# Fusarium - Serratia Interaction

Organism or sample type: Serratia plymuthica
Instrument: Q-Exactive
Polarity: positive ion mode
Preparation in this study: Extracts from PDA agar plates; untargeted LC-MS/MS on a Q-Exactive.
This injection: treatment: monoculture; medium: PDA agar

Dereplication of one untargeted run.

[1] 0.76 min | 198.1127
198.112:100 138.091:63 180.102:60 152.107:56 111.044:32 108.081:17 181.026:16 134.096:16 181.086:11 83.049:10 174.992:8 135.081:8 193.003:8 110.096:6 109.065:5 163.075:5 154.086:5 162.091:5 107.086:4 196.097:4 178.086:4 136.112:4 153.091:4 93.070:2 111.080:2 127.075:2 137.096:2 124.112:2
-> Composition C10H16NO3+; not identified further. (p = 0.99).
Assigned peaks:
198.112 C10H16NO3+ (precursor)
181.086 C10H13O3+ (loss of NH3)
180.102 C10H14NO2+ (loss of H2O)
163.075 C10H11O2+ (loss of H2O + NH3)
162.091 C10H12NO+ (loss of 2 H2O)
154.086 C8H12NO2+ (loss of C2H4O)
153.091 C9H13O2+ (loss of CH3NO)
152.107 C9H14NO+ (loss of CH2O2)
138.091 C8H12NO+ (loss of C2H4O2)
136.112 C9H14N+ (loss of CH2O3)
135.081 C9H11O+ (loss of CH5NO2)
134.096 C9H12N+ (loss of CH2O2 + H2O)
111.044 C6H7O2+ (loss of C4H9NO)
110.096 C7H12N+ (loss of C3H4O3)
109.065 C7H9O+ (loss of C3H7NO2)
108.081 C7H10N+ (loss of C3H6O3)
107.086 C8H11+ (loss of C2H5NO3)
83.049 C5H7O+

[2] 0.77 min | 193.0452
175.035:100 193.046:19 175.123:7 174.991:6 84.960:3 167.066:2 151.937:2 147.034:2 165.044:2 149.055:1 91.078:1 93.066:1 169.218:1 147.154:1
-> Unassigned.

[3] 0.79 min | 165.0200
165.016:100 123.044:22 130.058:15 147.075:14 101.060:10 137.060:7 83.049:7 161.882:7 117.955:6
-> No confident match or formula.

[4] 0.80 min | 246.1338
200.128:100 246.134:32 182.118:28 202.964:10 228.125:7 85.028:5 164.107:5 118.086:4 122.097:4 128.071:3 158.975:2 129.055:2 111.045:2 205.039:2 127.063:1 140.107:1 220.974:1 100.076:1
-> Likely formula C11H19NO5 ([M+H]+, ion C11H20NO5+). (p = 0.96).
Assigned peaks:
246.134 C11H20NO5+ (precursor)
228.125 C11H18NO4+ (loss of H2O)
200.128 C10H18NO3+ (loss of CH2O2)
182.118 C10H16NO2+ (loss of CH2O2 + H2O)
164.107 C10H14NO+ (loss of CH6O4)
118.086 C5H12NO2+
85.028 C4H5O2+

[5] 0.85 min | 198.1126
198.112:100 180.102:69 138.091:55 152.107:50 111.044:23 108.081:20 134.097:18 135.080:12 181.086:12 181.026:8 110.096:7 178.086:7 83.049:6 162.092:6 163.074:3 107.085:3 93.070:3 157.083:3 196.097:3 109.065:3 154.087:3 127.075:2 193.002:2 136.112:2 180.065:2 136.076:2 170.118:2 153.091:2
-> Composition C10H16NO3+; not identified further. (p = 0.99).
Assigned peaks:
198.112 C10H16NO3+ (precursor)
181.086 C10H13O3+ (loss of NH3)
180.102 C10H14NO2+ (loss of H2O)
162.092 C10H12NO+ (loss of 2 H2O)
152.107 C9H14NO+ (loss of CH2O2)
138.091 C8H12NO+ (loss of C2H4O2)
135.080 C9H11O+ (loss of CH5NO2)
134.097 C9H12N+ (loss of CH2O2 + H2O)
111.044 C6H7O2+ (loss of C4H9NO)
110.096 C7H12N+ (loss of C3H4O3)
108.081 C7H10N+ (loss of C3H6O3)
107.085 C8H11+ (loss of C2H5NO3)
93.070 C7H9+
83.049 C5H7O+

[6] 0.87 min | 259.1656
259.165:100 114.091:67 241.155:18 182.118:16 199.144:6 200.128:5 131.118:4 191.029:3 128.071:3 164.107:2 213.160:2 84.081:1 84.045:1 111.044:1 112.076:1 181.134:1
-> Likely formula C12H22N2O4 ([M+H]+, ion C12H23N2O4+). (p = 0.98).
Candidates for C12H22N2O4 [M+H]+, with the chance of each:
CC(=O)NCCCCNC(=O)CCCCC(=O)O (in silico), p=0.20
other, p=0.80
Assigned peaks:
259.165 C12H23N2O4+ (precursor)
241.155 C12H21N2O3+ (loss of H2O)
200.128 C10H18NO3+ (loss of C2H5NO)
199.144 C10H19N2O2+ (loss of C2H4O2)
182.118 C10H16NO2+ (loss of C2H7NO2)
131.118 C6H15N2O+
114.091 C6H12NO+

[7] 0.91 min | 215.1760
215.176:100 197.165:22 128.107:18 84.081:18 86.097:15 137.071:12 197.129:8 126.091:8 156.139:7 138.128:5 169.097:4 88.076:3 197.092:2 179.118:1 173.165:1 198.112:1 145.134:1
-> Likely formula C11H22N2O2 ([M+H]+, ion C11H23N2O2+). (p = 0.98).
Candidates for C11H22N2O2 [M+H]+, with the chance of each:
CCCC(=O)NCCCCCNC(C)=O (in silico), p=0.09
CC(=O)NCCCCCNC(C)C(C)=O (in silico), p=0.03
other, p=0.88
Assigned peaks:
215.176 C11H23N2O2+ (precursor)
197.165 C11H21N2O+ (loss of H2O)
156.139 C9H18NO+ (loss of C2H5NO)
138.128 C9H16N+ (loss of C2H7NO2)
128.107 C7H14NO+ (loss of C4H9NO)
126.091 C7H12NO+ (loss of C4H11NO)
88.076 C4H10NO+
86.097 C5H12N+
84.081 C5H10N+

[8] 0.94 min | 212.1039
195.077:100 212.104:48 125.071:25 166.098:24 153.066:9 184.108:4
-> Likely formula C9H13N3O3 ([M+H]+, ion C9H14N3O3+). (p = 0.72).
Assigned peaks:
212.104 C9H14N3O3+ (precursor)
195.077 C9H11N2O3+ (loss of NH3)
184.108 C8H14N3O2+ (loss of CO)
166.098 C8H12N3O+ (loss of CH2O2)
153.066 C7H9N2O2+ (loss of C2H5NO)
125.071 C6H9N2O+ (loss of C3H5NO2)

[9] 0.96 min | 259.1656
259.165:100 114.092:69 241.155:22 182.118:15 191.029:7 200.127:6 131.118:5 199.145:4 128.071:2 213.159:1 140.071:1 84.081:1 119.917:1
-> Likely formula C12H22N2O4 ([M+H]+, ion C12H23N2O4+). (p = 0.98).
Candidates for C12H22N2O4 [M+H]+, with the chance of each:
CC(=O)NCCCCNC(=O)CCCCC(=O)O (in silico), p=0.20
other, p=0.80
Assigned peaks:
259.165 C12H23N2O4+ (precursor)
241.155 C12H21N2O3+ (loss of H2O)
200.127 C10H18NO3+ (loss of C2H5NO)
199.145 C10H19N2O2+ (loss of C2H4O2)
182.118 C10H16NO2+ (loss of C2H7NO2)
131.118 C6H15N2O+
114.092 C6H12NO+

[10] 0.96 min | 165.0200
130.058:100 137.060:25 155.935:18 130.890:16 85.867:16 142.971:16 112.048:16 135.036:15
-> No annotation.

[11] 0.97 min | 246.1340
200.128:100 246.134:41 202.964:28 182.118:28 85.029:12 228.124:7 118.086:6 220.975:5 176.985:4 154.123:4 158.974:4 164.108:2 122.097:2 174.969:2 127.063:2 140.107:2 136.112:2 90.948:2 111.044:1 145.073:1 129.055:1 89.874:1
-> Likely formula C11H19NO5 ([M+H]+, ion C11H20NO5+). Class: Carboxylic acids and derivatives. (p = 0.94).
Assigned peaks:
246.134 C11H20NO5+ (precursor)
228.124 C11H18NO4+ (loss of H2O)
200.128 C10H18NO3+ (loss of CH2O2)
182.118 C10H16NO2+ (loss of CH2O2 + H2O)
118.086 C5H12NO2+
85.029 C4H5O2+

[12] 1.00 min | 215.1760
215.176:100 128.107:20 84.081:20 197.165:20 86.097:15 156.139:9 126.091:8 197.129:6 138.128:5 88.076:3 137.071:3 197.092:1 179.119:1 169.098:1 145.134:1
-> Likely formula C11H22N2O2 ([M+H]+, ion C11H23N2O2+). (p = 0.99).
Candidates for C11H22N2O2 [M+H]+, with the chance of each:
CCCC(=O)NCCCCCNC(C)=O (in silico), p=0.09
CC(=O)NCCCCCNC(C)C(C)=O (in silico), p=0.03
other, p=0.88
Assigned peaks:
215.176 C11H23N2O2+ (precursor)
197.165 C11H21N2O+ (loss of H2O)
156.139 C9H18NO+ (loss of C2H5NO)
138.128 C9H16N+ (loss of C2H7NO2)
128.107 C7H14NO+ (loss of C4H9NO)
126.091 C7H12NO+ (loss of C4H11NO)
88.076 C4H10NO+
86.097 C5H12N+
84.081 C5H10N+

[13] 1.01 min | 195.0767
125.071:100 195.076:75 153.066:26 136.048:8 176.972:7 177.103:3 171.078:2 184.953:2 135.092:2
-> Composition C9H11N2O3+; not identified further. (p = 0.98).
Assigned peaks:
195.076 C9H11N2O3+ (precursor)
153.066 C7H9N2O2+ (loss of C2H2O)
125.071 C6H9N2O+ (loss of C3H2O2)

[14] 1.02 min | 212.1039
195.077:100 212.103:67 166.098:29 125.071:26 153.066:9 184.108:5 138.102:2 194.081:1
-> Likely formula C9H13N3O3 ([M+H]+, ion C9H14N3O3+). (p = 0.72).
Assigned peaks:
212.103 C9H14N3O3+ (precursor)
195.077 C9H11N2O3+ (loss of NH3)
184.108 C8H14N3O2+ (loss of CO)
166.098 C8H12N3O+ (loss of CH2O2)
153.066 C7H9N2O2+ (loss of C2H5NO)
125.071 C6H9N2O+ (loss of C3H5NO2)

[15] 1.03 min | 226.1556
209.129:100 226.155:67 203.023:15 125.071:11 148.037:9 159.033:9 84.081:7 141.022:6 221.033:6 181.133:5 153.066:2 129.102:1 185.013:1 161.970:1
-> Likely formula C11H19N3O2 ([M+H]+, ion C11H20N3O2+). (p = 0.94).
Candidates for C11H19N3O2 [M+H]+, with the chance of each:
NCCCCC1NC(=O)C2CCCN2C1=O, p=0.40
other, p=0.60
Assigned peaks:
226.155 C11H20N3O2+ (precursor)
209.129 C11H17N2O2+ (loss of NH3)
181.133 C10H17N2O+ (loss of CH3NO)
125.071 C6H9N2O+
84.081 C5H10N+

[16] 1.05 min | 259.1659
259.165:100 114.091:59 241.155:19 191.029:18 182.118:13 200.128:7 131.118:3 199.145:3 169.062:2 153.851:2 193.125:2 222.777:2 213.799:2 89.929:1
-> Likely formula C12H22N2O4 ([M+H]+, ion C12H23N2O4+). (p = 0.97).
Candidates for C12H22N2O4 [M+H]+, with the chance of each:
CC(=O)NCCCCNC(=O)CCCCC(=O)O (in silico), p=0.20
other, p=0.80
Assigned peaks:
259.165 C12H23N2O4+ (precursor)
241.155 C12H21N2O3+ (loss of H2O)
200.128 C10H18NO3+ (loss of C2H5NO)
199.145 C10H19N2O2+ (loss of C2H4O2)
182.118 C10H16NO2+ (loss of C2H7NO2)
131.118 C6H15N2O+
114.091 C6H12NO+

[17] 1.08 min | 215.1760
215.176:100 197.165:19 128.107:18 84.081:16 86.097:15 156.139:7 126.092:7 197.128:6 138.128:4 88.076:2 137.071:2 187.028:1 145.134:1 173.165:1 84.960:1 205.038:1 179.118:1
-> Likely formula C11H22N2O2 ([M+H]+, ion C11H23N2O2+). Class: Carboxylic acids and derivatives. (p = 0.99).
Candidates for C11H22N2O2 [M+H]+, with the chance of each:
CCCC(=O)NCCCCCNC(C)=O (in silico), p=0.09
CC(=O)NCCCCCNC(C)C(C)=O (in silico), p=0.03
other, p=0.88
Assigned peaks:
215.176 C11H23N2O2+ (precursor)
197.165 C11H21N2O+ (loss of H2O)
173.165 C9H21N2O+ (loss of C2H2O)
156.139 C9H18NO+ (loss of C2H5NO)
145.134 C7H17N2O+ (loss of C4H6O)
138.128 C9H16N+ (loss of C2H7NO2)
128.107 C7H14NO+ (loss of C4H9NO)
126.092 C7H12NO+ (loss of C4H11NO)
88.076 C4H10NO+
86.097 C5H12N+
84.081 C5H10N+

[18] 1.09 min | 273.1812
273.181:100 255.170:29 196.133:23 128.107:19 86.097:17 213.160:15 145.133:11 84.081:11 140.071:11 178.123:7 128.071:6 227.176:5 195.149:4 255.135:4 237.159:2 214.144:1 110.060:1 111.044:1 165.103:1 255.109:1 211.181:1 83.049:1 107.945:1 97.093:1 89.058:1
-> Likely formula C13H24N2O4 ([M+H]+, ion C13H25N2O4+). (p = 0.98).
Candidates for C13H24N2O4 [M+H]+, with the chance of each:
CC(=O)NCCCCCNC(=O)CCCCC(=O)O (in silico), p=0.19
other, p=0.81
Assigned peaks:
273.181 C13H25N2O4+ (precursor)
255.170 C13H23N2O3+ (loss of H2O)
237.159 C13H21N2O2+ (loss of 2 H2O)
227.176 C12H23N2O2+ (loss of CH2O2)
214.144 C11H20NO3+ (loss of C2H5NO)
213.160 C11H21N2O2+ (loss of C2H4O2)
196.133 C11H18NO2+ (loss of C2H7NO2)
195.149 C11H19N2O+ (loss of C2H6O3)
178.123 C11H16NO+ (loss of C2H9NO3)
145.133 C7H17N2O+
140.071 C7H10NO2+
128.107 C7H14NO+
128.071 C6H10NO2+
110.060 C6H8NO+
86.097 C5H12N+
84.081 C5H10N+

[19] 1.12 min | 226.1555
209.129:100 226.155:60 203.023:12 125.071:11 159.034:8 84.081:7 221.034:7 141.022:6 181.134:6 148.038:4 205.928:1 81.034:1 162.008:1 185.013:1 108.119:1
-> Likely formula C11H19N3O2 ([M+H]+, ion C11H20N3O2+). Class: Carboxylic acids and derivatives. (p = 0.94).
Candidates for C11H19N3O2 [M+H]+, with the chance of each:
NCCCCC1NC(=O)C2CCCN2C1=O, p=0.40
other, p=0.60
Assigned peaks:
226.155 C11H20N3O2+ (precursor)
209.129 C11H17N2O2+ (loss of NH3)
181.134 C10H17N2O+ (loss of CH3NO)
125.071 C6H9N2O+
84.081 C5H10N+

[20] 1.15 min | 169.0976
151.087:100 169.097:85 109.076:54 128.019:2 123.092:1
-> Likely formula C8H12N2O2 ([M+H]+, ion C8H13N2O2+). (p = 1.00).
Assigned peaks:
169.097 C8H13N2O2+ (precursor)
151.087 C8H11N2O+ (loss of H2O)
109.076 C6H9N2+ (loss of C2H4O2)
